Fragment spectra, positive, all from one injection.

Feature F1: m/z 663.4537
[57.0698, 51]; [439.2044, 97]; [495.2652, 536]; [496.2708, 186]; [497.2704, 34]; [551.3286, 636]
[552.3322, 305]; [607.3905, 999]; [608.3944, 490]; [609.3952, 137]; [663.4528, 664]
Putatively Tris(2,4-di-tert-butylphenyl)phosphate (C42H63O4P, [M+H]+): CC(C)(C)c1ccc(OP(=O)(Oc2ccc(C(C)(C)C)cc2C(C)(C)C)Oc2ccc(C(C)(C)C)cc2C(C)(C)C)c(C(C)(C)C)c1. Compound class: Organic phosphoric acids and derivatives. RT = 12.0 min

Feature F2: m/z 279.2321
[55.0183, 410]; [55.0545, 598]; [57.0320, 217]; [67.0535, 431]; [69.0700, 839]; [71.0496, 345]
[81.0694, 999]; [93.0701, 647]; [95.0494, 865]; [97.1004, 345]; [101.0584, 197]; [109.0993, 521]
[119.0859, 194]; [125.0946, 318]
Main product ions: 95.0494 C6H7O+, 81.0694 C6H9+, 69.0700 C5H9+. Composition C18H31O2+; not identified further. RT = 4.8 min

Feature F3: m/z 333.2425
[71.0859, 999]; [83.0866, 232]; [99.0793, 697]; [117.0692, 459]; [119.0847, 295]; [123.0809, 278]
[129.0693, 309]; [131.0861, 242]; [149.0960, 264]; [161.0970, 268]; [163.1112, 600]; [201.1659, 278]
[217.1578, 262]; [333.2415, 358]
Assigned ions: 163.1112 C11H15O+, 117.0692 C9H9+, 71.0859 C5H11+. Composition C21H33O3+; not identified further. RT = 5.8 min.
Possible structures for C21H32O3 [M+H]+ (probability): C=C(C)C1CC2(C)C(=CC1=O)CCC(OC(=O)CC(C)CC)C2C, p=0.10; not listed, p=0.90

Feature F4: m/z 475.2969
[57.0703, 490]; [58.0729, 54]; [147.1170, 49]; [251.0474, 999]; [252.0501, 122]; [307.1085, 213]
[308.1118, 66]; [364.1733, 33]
Likely formula C28H43O4P ([M+H]+, ion C28H44O4P+). Class: Organic phosphoric acids and derivatives. RT = 6.8 min.
Possible structures for C28H43O4P [M+H]+ (probability): bis(2,4-ditert-butylphenyl) hydrogen phosphate, CC(C)(C)c1ccc(OP(=O)(O)Oc2ccc(C(C)(C)C)cc2C(C)(C)C)c(C(C)(C)C)c1, p=0.40; CC(C)(C)CC(C)(C)c1ccc(OP(=O)(O)Oc2ccc(C(C)(C)CC(C)(C)C)cc2)cc1, p=0.12; bis(2,6-ditert-butylphenyl) hydrogen phosphate, CC(C)(C)c1cccc(C(C)(C)C)c1OP(=O)(O)Oc1c(C(C)(C)C)cccc1C(C)(C)C, p=0.06; bis(4-tert-butylphenyl) 2-ethylhexyl phosphate, CCCCC(CC)COP(=O)(Oc1ccc(C(C)(C)C)cc1)Oc1ccc(C(C)(C)C)cc1, p=0.04; bis(3,5-ditert-butylphenyl) hydrogen phosphate, CC(C)(C)c1cc(OP(=O)(O)Oc2cc(C(C)(C)C)cc(C(C)(C)C)c2)cc(C(C)(C)C)c1, p=0.03; not listed, p=0.35

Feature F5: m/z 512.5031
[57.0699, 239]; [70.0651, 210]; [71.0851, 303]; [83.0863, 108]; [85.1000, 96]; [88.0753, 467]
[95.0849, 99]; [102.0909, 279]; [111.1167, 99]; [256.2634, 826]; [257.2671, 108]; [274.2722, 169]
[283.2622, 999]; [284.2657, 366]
Fragments: 283.2622 C18H35O2+, 256.2634 C16H34NO+, 88.0753 C4H10NO+. Composition C32H66NO3+; not identified further. RT = 7.6 min

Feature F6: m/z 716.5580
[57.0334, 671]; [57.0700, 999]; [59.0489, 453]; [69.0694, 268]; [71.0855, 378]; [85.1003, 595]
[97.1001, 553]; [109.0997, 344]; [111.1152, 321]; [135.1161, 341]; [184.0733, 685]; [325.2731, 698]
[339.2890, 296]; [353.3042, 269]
Level 3: PC O-32:2 | C40H78NO7P | [M+H]+. RT = 8.6 min

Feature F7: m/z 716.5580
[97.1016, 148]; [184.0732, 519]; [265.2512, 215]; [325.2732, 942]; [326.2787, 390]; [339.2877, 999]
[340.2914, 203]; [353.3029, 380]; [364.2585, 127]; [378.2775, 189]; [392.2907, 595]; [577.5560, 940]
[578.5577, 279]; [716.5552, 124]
[M+H]+ of PC O-32:2, C40H78NO7P (rule-based lipid annotation). RT = 8.0 min

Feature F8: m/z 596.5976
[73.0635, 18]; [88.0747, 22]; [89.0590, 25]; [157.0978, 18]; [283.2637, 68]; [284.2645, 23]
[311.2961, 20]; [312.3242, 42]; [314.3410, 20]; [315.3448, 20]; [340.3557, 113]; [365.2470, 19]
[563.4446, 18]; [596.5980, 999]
Composition C38H78NO3+; not identified further. RT = 9.4 min

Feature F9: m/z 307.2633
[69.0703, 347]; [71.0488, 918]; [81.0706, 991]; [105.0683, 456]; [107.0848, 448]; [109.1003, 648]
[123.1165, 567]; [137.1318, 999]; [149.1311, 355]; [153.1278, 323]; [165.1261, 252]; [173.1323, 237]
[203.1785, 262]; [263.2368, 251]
Likely formula C20H34O2 ([M+H]+, ion C20H35O2+). RT = 6.0 min

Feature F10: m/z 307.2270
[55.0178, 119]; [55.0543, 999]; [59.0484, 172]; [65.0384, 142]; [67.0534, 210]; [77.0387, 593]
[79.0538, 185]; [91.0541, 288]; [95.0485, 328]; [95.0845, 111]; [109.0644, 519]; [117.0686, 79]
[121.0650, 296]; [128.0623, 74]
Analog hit: Dihydrotestosterone | CC12CCC3C(CCC4CC(=O)CCC43C)C1CCC2O | [M+H]+ | delta +15.9949 | +O. Likely C19H30O3, observed as [M+H]+. The formula is firmer than the structure. RT = 5.2 min

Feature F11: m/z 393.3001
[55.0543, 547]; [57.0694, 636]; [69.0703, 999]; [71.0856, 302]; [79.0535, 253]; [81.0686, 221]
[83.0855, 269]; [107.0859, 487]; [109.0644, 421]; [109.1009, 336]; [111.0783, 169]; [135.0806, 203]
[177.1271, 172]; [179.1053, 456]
Composition C24H41O4+; not identified further. RT = 6.2 min

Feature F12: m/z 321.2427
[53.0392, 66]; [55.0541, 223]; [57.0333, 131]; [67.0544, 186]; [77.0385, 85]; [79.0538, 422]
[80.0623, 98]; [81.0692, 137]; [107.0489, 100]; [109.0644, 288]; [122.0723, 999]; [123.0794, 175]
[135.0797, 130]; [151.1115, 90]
Fragments: 109.0644 C7H9O+, 81.0692 C6H9+, 79.0538 C6H7+, 67.0544 C5H7+, 57.0333 C3H5O+, 55.0541 C4H7+. Likely formula C20H32O3 ([M+H]+, ion C20H33O3+). RT = 5.5 min

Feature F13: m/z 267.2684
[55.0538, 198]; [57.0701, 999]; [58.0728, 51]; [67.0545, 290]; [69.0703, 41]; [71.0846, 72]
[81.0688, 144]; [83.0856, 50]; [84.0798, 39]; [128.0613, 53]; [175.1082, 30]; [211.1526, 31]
Assigned ions: 83.0856 C6H11+, 71.0846 C5H11+, 69.0703 C5H9+, 67.0545 C5H7+, 57.0701 C4H9+, 55.0538 C4H7+. Composition C18H35O+; not identified further. RT = 7.5 min

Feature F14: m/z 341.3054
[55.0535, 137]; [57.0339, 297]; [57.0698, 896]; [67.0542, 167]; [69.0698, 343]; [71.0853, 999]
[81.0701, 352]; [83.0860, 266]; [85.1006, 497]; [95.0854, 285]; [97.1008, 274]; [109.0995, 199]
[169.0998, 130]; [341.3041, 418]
Composition C21H41O3+; not identified further. Class: Glycerolipids. RT = 7.4 min

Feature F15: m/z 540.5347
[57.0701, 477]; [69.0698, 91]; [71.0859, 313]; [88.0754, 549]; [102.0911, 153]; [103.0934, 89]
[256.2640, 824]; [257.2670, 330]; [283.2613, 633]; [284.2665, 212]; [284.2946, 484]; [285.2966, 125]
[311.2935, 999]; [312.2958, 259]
Assigned ions: 311.2935 C20H39O2+, 256.2640 C16H34NO+. Composition C34H70NO3+; not identified further. Class: Fatty Acyls. RT = 8.2 min

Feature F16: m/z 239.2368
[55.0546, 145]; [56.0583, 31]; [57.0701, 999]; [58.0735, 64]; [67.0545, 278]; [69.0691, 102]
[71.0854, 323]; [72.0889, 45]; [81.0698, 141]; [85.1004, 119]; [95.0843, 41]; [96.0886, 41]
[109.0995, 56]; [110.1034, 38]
Composition C16H31O+; not identified further. RT = 6.3 min

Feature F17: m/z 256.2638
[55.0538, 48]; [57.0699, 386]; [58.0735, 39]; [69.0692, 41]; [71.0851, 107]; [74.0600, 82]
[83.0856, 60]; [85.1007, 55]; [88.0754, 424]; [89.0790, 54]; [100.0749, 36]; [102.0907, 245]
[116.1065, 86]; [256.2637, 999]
Main product ions: 102.0907 C5H12NO+, 88.0754 C4H10NO+, 57.0699 C4H9+. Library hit: Palmitamide; C16H33NO; [M+H]+; CCCCCCCCCCCCCCCC(N)=O. Lipid shorthand: FA 16:0 amide. Branching and double-bond position are not determined by this spectrum. RT = 5.9 min

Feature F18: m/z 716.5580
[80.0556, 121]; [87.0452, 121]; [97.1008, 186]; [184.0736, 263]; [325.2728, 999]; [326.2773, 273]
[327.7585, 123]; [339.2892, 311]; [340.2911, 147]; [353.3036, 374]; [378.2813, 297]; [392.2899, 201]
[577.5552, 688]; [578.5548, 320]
Composition C40H79NO7P+; not identified further. Class: Glycerophospholipids. RT = 7.6 min

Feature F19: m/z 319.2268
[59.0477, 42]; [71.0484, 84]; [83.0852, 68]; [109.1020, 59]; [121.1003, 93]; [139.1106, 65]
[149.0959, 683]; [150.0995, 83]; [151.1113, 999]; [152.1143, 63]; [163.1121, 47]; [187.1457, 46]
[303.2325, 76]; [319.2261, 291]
Peaks explained: 151.1113 C10H15O+, 149.0959 C10H13O+, 121.1003 C9H13+, 109.1020 C8H13+, 83.0852 C6H11+, 71.0484 C4H7O+. Composition C20H31O3+; not identified further. RT = 5.4 min

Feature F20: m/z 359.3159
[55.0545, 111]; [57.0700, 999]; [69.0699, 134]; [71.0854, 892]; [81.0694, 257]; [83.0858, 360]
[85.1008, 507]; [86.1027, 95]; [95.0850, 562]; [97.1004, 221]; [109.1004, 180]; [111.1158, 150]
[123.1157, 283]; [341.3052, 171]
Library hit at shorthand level: MG 18:0 | C21H42O4 | [M+H]+. RT = 7.5 min

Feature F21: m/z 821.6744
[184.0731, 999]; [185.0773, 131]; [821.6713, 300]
Composition C45H94N2O8P+; not identified further. Class: Glycerophospholipids. RT = 5.6 min

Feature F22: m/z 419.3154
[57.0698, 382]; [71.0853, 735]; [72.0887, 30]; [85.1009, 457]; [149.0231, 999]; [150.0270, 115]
Main product ions: 149.0231 C8H5O3+, 85.1009 C6H13+, 71.0853 C5H11+, 57.0698 C4H9+. Precursor ion composition C26H43O4+; no structure assigned. RT = 9.9 min

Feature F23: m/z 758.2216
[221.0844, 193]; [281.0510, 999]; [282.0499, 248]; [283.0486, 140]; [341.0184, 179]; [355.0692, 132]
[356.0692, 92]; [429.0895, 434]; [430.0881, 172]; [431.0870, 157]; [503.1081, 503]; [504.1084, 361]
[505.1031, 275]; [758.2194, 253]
Not annotated. RT = 10.5 min

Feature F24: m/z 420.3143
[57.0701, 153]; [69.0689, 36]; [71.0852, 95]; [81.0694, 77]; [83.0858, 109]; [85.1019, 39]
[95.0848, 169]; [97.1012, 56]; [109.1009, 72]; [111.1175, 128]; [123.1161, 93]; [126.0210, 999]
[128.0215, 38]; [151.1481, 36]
Likely formula C22H45NO4S ([M+H]+, ion C22H46NO4S+). RT = 6.5 min

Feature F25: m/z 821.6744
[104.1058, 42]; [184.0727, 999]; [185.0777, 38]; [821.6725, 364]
Composition C45H94N2O8P+; not identified further. RT = 9.2 min

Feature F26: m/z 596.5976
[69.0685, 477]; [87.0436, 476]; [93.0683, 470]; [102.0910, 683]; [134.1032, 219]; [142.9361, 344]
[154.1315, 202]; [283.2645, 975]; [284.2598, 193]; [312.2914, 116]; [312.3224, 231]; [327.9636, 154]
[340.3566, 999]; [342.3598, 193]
Main product ions: 340.3566 C22H46NO+, 284.2598 C17H34NO2+, 283.2645 C18H35O2+, 102.0910 C5H12NO+, 87.0436 C4H7O2+. Composition C38H78NO3+; not identified further. RT = 11.0 min

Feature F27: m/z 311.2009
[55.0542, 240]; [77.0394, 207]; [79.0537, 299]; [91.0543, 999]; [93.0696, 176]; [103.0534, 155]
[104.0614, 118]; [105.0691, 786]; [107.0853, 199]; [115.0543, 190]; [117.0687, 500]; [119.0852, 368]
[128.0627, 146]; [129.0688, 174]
Composition C21H27O2+; not identified further. RT = 6.4 min

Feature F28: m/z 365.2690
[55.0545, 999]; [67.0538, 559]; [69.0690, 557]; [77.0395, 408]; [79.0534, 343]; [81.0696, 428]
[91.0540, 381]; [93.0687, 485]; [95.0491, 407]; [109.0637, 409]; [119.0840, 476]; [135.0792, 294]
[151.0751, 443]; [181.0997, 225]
Composition C22H37O4+; not identified further. RT = 5.1 min

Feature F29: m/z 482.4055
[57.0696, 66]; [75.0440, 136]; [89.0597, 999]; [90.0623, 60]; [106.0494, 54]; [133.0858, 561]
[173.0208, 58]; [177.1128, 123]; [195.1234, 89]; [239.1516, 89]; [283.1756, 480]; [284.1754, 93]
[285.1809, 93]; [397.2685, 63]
Likely formula C25H52O7 ([M+NH4]+, ion C25H56NO7+). Class: Organooxygen compounds. RT = 5.4 min.
Possible structures for C25H52O7 [M+NH4]+ (probability): CCCCCCCCCCCCCOCCOCCOCCOCCOCCOCCO, p=0.50; not listed, p=0.50

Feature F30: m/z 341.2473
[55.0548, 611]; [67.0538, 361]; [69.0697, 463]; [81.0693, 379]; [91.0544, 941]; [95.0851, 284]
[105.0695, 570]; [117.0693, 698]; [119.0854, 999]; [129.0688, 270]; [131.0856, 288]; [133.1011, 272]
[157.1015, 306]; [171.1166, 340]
Assigned ions: 119.0854 C9H11+, 117.0693 C9H9+, 91.0544 C7H7+, 55.0548 C4H7+. Composition C23H33O2+; not identified further. RT = 5.4 min

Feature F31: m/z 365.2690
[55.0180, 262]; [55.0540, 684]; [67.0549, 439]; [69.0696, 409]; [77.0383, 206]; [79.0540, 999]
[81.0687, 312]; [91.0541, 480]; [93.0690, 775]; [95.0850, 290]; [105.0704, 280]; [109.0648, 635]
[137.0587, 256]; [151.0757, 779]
Assigned ions: 151.0757 C9H11O2+, 109.0648 C7H9O+, 93.0690 C7H9+, 91.0541 C7H7+, 79.0540 C6H7+, 55.0540 C4H7+. Likely formula C22H36O4 ([M+H]+, ion C22H37O4+). RT = 5.7 min

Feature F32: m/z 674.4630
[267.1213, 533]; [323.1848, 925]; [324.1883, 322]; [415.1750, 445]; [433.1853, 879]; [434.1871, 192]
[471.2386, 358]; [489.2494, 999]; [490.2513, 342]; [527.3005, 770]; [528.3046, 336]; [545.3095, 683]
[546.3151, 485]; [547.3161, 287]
Fragment formulas: 489.2494 C27H37O8+, 323.1848 C18H27O5+. Composition C39H64NO8+; not identified further. Class: Benzene and substituted derivatives. RT = 6.8 min

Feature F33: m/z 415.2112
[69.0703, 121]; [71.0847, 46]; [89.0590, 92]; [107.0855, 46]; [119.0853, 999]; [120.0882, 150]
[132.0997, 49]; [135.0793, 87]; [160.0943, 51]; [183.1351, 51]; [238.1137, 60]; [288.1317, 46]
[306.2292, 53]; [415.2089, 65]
Composition C24H31O6+; not identified further. RT = 6.6 min.
Possible structures for C24H30O6 [M+H]+ (probability): Austinoneol, C=C1C2(C)CC3=C(C)C4(C=CC(=O)OC4(C)C)CCC3(C)C1(C(=O)OC)C(=O)C2O, p=0.18; Dimethyldibenzylidene sorbitol, Cc1ccc(C2OC3COC(c4ccc(C)c(C)c4)OC3C(C(O)CO)O2)cc1C, p=0.06; CCc1ccc(C2OC3COC(c4ccc(CC)cc4)OC3C(C(O)CO)O2)cc1, p=0.04; not listed, p=0.72

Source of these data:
Organism or sample type: Tunicata
Acquired on: 6545 Q-TOF LC/MS
Preparation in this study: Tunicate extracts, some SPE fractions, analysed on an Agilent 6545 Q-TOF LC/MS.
Method: Agilent 6545 Q-TOF LC/MS
Material: tunicate
Project: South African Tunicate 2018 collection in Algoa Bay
